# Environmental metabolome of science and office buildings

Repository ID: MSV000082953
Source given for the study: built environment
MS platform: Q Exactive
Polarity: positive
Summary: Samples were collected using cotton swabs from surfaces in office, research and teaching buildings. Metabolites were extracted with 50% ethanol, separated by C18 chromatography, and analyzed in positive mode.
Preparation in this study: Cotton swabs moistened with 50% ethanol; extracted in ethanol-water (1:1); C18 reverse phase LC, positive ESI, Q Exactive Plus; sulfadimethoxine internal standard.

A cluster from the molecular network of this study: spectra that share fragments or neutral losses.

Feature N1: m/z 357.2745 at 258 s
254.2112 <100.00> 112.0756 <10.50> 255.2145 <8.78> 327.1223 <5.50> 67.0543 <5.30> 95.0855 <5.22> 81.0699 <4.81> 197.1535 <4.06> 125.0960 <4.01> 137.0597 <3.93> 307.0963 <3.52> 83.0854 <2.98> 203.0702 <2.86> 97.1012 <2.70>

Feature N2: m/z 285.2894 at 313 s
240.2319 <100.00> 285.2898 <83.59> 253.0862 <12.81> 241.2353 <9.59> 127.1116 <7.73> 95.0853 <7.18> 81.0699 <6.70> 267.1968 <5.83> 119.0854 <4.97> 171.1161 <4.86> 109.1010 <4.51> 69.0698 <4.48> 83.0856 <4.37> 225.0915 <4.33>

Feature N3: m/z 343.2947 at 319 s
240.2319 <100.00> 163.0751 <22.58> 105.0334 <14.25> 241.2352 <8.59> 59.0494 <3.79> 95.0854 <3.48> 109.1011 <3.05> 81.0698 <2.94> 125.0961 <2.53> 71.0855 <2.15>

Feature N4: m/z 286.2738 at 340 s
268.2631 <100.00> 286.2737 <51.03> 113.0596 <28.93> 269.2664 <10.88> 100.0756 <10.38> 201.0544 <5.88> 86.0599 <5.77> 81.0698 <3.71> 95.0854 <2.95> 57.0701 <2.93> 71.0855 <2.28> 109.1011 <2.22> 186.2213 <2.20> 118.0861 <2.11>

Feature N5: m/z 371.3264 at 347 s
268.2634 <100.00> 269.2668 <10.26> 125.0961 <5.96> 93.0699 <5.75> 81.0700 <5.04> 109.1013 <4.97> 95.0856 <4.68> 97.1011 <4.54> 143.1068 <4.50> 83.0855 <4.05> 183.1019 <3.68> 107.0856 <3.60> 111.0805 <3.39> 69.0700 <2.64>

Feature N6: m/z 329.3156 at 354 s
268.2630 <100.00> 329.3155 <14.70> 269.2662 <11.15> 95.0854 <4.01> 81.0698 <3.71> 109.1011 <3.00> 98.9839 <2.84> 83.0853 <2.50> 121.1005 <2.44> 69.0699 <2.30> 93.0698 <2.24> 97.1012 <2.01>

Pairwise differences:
N5 vs N6: delta m/z 42.0108, +C2H2O
N5 vs N3: delta m/z 28.0317, +C2H4
N6 vs N4: delta m/z 43.0418, +C2H5N
N1 vs N3: delta m/z 13.9799, +O -H2
N3 vs N2: delta m/z 58.0053, +C2H2O2

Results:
N5: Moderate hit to Myristamidopropyl betaine, CCCCCCCCCCCCCC(=O)NCCC[N+](C)(C)CC(=O)O; C21H43N2O3 as [M]+. The formula is firmer than the structure. Chain, branch and double-bond positions are not determined.
N6: Propagated from N5 (-C2H2O): C19H41N2O2+.
N3: Tentative: Lauramidopropyl betaine (C19H39N2O3, [M]+), CCCCCCCCCCCC(=O)NCCC[N+](C)(C)CC(=O)O, or a close isomer. Chain, branch and double-bond positions are not determined. (Organic acids and derivatives > Carboxylic acids and derivatives)
N4: Likely formula C17H35NO2 ([M+H]+, ion C17H36NO2+).
N1: Best ion formula, uncertain: C19H37N2O4+.
N2: analog of N3 with -C2H2O2: C17H37N2O+ (level 3).
